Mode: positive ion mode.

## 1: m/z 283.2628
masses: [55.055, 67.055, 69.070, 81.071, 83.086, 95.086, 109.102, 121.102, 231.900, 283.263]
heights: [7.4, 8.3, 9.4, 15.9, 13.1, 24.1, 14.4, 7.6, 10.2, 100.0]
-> Likely formula C18H34O2 ([M+H]+, ion C18H35O2+). (p = 0.71). RT 503 s.
Peaks: 55.055: C4H7+ | 67.055: C5H7+ | 69.070: C5H9+ | 81.071: C6H9+ | 83.086: C6H11+ | 95.086: C7H11+ | 109.102: C8H13+ | 121.102: C9H13+ | 283.263: C18H35O2+ precursor

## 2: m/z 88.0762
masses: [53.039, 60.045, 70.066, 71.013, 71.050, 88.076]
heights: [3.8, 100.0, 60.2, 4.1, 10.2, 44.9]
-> Likely formula C4H9NO ([M+H]+, ion C4H10NO+). (p = 0.91). RT 505 s.
Peaks: 60.045: C2H6NO+ loss of C2H4 | 70.066: C4H8N+ loss of H2O | 71.050: C4H7O+ loss of NH3 | 88.076: C4H10NO+ precursor
Ranked candidates for C4H9NO [M+H]+: N-ethylacetamide, CCNC(C)=O: 0.43 | 3-methylazetidin-2-ol, CC1CNC1O: 0.06 | 1-methylazetidin-2-ol, CN1CCC1O: 0.06 | 2-methylazetidin-2-ol, CC1(O)CCN1: 0.04 | not listed: 0.41

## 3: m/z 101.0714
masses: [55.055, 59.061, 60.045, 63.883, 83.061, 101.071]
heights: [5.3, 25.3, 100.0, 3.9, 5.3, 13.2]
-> Composition C4H9N2O+; not identified further. (p = 0.95). RT 507 s.
Peaks: 59.061: C2H7N2+ loss of C2H2O | 60.045: C2H6NO+ loss of C2H3N | 83.061: C4H7N2+ loss of H2O | 101.071: C4H9N2O+ precursor

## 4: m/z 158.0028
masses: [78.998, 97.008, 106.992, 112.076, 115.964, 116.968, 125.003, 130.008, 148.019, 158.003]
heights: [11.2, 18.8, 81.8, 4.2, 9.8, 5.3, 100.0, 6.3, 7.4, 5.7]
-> Not annotated. RT 510 s.

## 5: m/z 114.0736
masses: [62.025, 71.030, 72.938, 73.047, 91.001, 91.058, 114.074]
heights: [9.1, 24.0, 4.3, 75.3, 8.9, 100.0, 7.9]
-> No annotation. RT 513 s.

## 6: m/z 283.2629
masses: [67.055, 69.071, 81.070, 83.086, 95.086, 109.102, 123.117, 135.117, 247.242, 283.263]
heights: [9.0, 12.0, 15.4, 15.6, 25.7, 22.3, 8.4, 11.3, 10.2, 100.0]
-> Likely formula C18H34O2 ([M+H]+, ion C18H35O2+). (p = 0.71). RT 514 s.
Peaks: 67.055: C5H7+ | 69.071: C5H9+ | 81.070: C6H9+ | 83.086: C6H11+ | 95.086: C7H11+ | 109.102: C8H13+ | 123.117: C9H15+ | 135.117: C10H15+ | 247.242: C18H31+ loss of 2 H2O | 283.263: C18H35O2+ precursor

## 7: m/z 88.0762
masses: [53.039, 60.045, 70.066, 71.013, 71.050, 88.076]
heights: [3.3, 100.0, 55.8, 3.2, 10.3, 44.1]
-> Likely formula C4H9NO ([M+H]+, ion C4H10NO+). (p = 0.91). RT 516 s.
Peaks: 60.045: C2H6NO+ loss of C2H4 | 70.066: C4H8N+ loss of H2O | 71.050: C4H7O+ loss of NH3 | 88.076: C4H10NO+ precursor
Ranked candidates for C4H9NO [M+H]+: N-ethylacetamide, CCNC(C)=O: 0.43 | 3-methylazetidin-2-ol, CC1CNC1O: 0.06 | 1-methylazetidin-2-ol, CN1CCC1O: 0.06 | 2-methylazetidin-2-ol, CC1(O)CCN1: 0.04 | not listed: 0.41

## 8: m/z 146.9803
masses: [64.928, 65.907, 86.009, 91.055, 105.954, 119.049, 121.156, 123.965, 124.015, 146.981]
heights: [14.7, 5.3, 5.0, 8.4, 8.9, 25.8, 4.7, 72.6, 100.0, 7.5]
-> Unknown. RT 519 s.

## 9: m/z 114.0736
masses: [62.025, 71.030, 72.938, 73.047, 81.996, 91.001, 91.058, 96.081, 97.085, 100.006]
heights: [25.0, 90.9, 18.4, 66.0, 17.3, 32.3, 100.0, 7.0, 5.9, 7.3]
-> Unknown. RT 526 s.

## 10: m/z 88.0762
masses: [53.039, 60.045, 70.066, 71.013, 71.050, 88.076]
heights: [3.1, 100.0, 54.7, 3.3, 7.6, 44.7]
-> Likely formula C4H9NO ([M+H]+, ion C4H10NO+). (p = 0.91). RT 527 s.
Peaks: 60.045: C2H6NO+ loss of C2H4 | 70.066: C4H8N+ loss of H2O | 71.050: C4H7O+ loss of NH3 | 88.076: C4H10NO+ precursor
Ranked candidates for C4H9NO [M+H]+: N-ethylacetamide, CCNC(C)=O: 0.43 | 3-methylazetidin-2-ol, CC1CNC1O: 0.06 | 1-methylazetidin-2-ol, CN1CCC1O: 0.06 | 2-methylazetidin-2-ol, CC1(O)CCN1: 0.04 | not listed: 0.41

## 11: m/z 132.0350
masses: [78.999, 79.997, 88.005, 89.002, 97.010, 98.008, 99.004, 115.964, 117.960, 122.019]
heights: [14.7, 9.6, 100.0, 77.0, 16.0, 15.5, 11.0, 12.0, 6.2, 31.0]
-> Unassigned. RT 527 s.

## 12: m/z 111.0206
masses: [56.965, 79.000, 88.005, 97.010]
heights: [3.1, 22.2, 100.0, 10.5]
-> Not annotated. RT 528 s.

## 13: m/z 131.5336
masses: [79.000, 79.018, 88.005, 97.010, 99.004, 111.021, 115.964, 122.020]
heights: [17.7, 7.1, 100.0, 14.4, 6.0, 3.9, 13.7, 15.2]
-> Unassigned. RT 528 s.

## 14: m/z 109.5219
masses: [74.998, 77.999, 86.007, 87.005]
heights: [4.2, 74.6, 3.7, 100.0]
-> Unknown. RT 530 s.

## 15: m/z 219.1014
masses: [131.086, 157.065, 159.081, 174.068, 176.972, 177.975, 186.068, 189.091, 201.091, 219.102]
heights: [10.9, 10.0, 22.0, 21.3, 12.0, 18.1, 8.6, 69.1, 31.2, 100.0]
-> Composition C13H15O3+; not identified further. (p = 1.00). RT 531 s.
Peaks: 131.086: C10H11+ loss of C3H4O3 | 157.065: C11H9O+ loss of C2H6O2 | 159.081: C11H11O+ loss of C2H4O2 | 174.068: C11H10O2+• | 186.068: C12H10O2+• | 189.091: C12H13O2+ loss of CH2O | 201.091: C13H13O2+ loss of H2O | 219.102: C13H15O3+ precursor

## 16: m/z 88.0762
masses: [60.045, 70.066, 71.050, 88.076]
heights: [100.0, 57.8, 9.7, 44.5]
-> Likely formula C4H9NO ([M+H]+, ion C4H10NO+). (p = 0.91). RT 538 s.
Peaks: 60.045: C2H6NO+ loss of C2H4 | 70.066: C4H8N+ loss of H2O | 71.050: C4H7O+ loss of NH3 | 88.076: C4H10NO+ precursor
Ranked candidates for C4H9NO [M+H]+: N-ethylacetamide, CCNC(C)=O: 0.43 | 3-methylazetidin-2-ol, CC1CNC1O: 0.06 | 1-methylazetidin-2-ol, CN1CCC1O: 0.06 | 2-methylazetidin-2-ol, CC1(O)CCN1: 0.04 | not listed: 0.41

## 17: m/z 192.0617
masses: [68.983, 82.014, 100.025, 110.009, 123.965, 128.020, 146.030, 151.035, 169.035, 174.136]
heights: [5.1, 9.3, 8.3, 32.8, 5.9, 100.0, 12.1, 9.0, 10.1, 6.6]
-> Unassigned. RT 538 s.

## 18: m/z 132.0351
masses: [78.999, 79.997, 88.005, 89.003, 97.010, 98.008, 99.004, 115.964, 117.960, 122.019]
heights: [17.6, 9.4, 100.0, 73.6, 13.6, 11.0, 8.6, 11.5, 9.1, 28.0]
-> No confident match or formula. RT 538 s.

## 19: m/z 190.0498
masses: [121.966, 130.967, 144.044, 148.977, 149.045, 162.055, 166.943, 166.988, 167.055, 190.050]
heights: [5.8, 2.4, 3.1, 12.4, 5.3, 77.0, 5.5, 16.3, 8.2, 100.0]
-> Likely formula C10H7NO3 ([M+H]+, ion C10H8NO3+). (p = 0.96). RT 546 s.
Peaks: 144.044: C9H6NO+ loss of CH2O2 | 162.055: C9H8NO2+ loss of CO | 190.050: C10H8NO3+ precursor
Ranked candidates for C10H7NO3 [M+H]+: Kynurenic acid, O=C(O)c1cc(=O)c2ccccc2[nH]1: 0.36 | 8-hydroxy-2-quinolinecarboxylic acid, O=C(O)c1ccc2cccc(O)c2n1: 0.21 | not listed: 0.43

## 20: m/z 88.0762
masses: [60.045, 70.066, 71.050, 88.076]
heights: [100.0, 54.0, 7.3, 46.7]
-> Likely formula C4H9NO ([M+H]+, ion C4H10NO+). (p = 0.91). RT 548 s.
Peaks: 60.045: C2H6NO+ loss of C2H4 | 70.066: C4H8N+ loss of H2O | 71.050: C4H7O+ loss of NH3 | 88.076: C4H10NO+ precursor
Ranked candidates for C4H9NO [M+H]+: N-ethylacetamide, CCNC(C)=O: 0.43 | 3-methylazetidin-2-ol, CC1CNC1O: 0.06 | 1-methylazetidin-2-ol, CN1CCC1O: 0.06 | 2-methylazetidin-2-ol, CC1(O)CCN1: 0.04 | not listed: 0.41

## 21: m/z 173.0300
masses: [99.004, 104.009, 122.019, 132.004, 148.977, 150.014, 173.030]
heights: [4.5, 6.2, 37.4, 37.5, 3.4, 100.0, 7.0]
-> Not annotated. RT 551 s.

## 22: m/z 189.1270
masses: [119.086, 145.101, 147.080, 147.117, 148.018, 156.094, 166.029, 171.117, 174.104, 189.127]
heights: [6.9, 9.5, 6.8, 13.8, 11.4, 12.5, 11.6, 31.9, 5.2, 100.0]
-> Composition C13H17O+; not identified further. (p = 0.99). RT 552 s.
Peaks: 119.086: C9H11+ loss of C4H6O | 145.101: C11H13+ loss of C2H4O | 147.080: C10H11O+ loss of C3H6 | 147.117: C11H15+ loss of C2H2O | 156.094: C12H12+• | 171.117: C13H15+ loss of H2O | 174.104: C12H14O+• | 189.127: C13H17O+ precursor

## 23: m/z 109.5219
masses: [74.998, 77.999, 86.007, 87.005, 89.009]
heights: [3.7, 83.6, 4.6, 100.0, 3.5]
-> No confident match or formula. RT 555 s.

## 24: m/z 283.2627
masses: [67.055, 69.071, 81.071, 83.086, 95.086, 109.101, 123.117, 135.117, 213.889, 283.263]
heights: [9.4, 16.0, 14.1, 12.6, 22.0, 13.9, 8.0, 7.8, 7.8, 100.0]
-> Composition C18H35O2+; not identified further. (p = 1.00). RT 556 s.
Peaks: 67.055: C5H7+ | 69.071: C5H9+ | 81.071: C6H9+ | 83.086: C6H11+ | 95.086: C7H11+ | 109.101: C8H13+ | 123.117: C9H15+ | 135.117: C10H15+ | 283.263: C18H35O2+ precursor

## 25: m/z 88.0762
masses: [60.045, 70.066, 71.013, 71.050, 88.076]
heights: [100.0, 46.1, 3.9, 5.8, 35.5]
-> Likely formula C4H9NO ([M+H]+, ion C4H10NO+). (p = 0.91). RT 558 s.
Peaks: 60.045: C2H6NO+ loss of C2H4 | 70.066: C4H8N+ loss of H2O | 71.050: C4H7O+ loss of NH3 | 88.076: C4H10NO+ precursor
Ranked candidates for C4H9NO [M+H]+: N-ethylacetamide, CCNC(C)=O: 0.43 | 3-methylazetidin-2-ol, CC1CNC1O: 0.06 | 1-methylazetidin-2-ol, CN1CCC1O: 0.06 | 2-methylazetidin-2-ol, CC1(O)CCN1: 0.04 | not listed: 0.41

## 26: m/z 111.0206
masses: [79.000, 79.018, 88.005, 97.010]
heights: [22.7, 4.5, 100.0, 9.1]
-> Unknown. RT 559 s.

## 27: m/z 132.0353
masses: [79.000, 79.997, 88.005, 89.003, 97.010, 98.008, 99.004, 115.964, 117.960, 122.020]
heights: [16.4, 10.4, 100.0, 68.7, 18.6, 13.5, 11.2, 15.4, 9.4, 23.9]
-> Unknown. RT 559 s.

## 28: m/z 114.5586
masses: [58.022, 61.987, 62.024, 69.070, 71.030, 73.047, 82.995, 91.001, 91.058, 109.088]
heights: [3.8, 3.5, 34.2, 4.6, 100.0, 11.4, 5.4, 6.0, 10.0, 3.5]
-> Unassigned. RT 559 s.

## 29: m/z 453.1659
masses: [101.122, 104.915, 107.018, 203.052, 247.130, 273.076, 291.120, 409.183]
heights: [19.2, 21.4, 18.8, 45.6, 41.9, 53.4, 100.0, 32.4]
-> Not annotated. RT 562 s.

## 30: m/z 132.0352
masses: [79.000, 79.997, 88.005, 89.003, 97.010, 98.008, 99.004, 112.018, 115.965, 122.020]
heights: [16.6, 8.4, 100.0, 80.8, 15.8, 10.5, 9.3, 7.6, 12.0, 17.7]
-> Not annotated. RT 569 s.

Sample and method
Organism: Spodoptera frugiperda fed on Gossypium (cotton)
Instrument: Q Exactive
Preparation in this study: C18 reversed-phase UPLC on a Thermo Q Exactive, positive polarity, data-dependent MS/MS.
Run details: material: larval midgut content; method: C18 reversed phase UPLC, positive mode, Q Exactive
Title: Massive Cotton pos gutcontent faeces
